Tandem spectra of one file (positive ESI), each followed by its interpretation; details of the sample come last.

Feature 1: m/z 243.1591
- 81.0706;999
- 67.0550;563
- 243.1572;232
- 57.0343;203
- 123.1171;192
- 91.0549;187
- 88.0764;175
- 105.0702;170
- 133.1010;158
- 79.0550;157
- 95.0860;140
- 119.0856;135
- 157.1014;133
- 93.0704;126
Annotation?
Composition C13H23O4+; not identified further. (p = 1.00). Collision energy 27.5.
Ranked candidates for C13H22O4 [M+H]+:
  O=C(CCCCCCCC1CO1)OCC1CO1 (in silico): 0.08
  other: 0.92
Fragment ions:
  243.1572 = precursor
  157.1014 = C12H13+ (CH10O4 lost)
  133.1010 = C10H13+
  123.1171 = C9H15+
  119.0856 = C9H11+
  105.0702 = C8H9+
  95.0860 = C7H11+
  93.0704 = C7H9+
  91.0549 = C7H7+
  81.0706 = C6H9+
  79.0550 = C6H7+
  67.0550 = C5H7+
  57.0343 = C3H5O+

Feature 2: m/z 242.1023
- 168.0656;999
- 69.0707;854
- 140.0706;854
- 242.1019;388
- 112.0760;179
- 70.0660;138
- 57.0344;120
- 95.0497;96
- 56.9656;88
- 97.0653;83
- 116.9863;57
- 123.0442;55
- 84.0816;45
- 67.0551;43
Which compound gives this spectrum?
Composition C11H16NO5+; not identified further. (p = 0.98). Collision energy 27.5.
Fragment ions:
  242.1019 = precursor
  168.0656 = C8H10NO3+ (C3H6O2 lost)
  140.0706 = C7H10NO2+
  123.0442 = C7H7O2+
  112.0760 = C6H10NO+
  97.0653 = C6H9O+
  95.0497 = C6H7O+
  84.0816 = C5H10N+
  70.0660 = C4H8N+
  69.0707 = C5H9+
  67.0551 = C5H7+
  57.0344 = C3H5O+

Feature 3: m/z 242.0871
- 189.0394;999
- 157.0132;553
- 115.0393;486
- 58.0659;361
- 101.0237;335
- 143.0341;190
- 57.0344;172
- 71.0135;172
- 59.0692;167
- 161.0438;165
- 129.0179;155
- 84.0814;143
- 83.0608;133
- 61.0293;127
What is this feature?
Composition C7H16NO8+; not identified further. (p = 1.00). Collision energy 27.5.
Fragment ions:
  189.0394 = C7H9O6+ (2 H2O + NH3 lost)
  161.0438 = C6H9O5+ (CH7NO3 lost)
  157.0132 = C6H5O5+ (CH11NO3 lost)
  143.0341 = C6H7O4+ (CH9NO4 lost)
  129.0179 = C5H5O4+
  115.0393 = C5H7O3+
  101.0237 = C4H5O3+
  71.0135 = C3H3O2+
  61.0293 = C2H5O2+
  57.0344 = C3H5O+

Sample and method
Organism listed for the study: Wisteria sinensis
Mass spectrometer: Q Exactive
Title: Reference metabolome of Wisteria sinensis, several tissues, redundant spectra removed
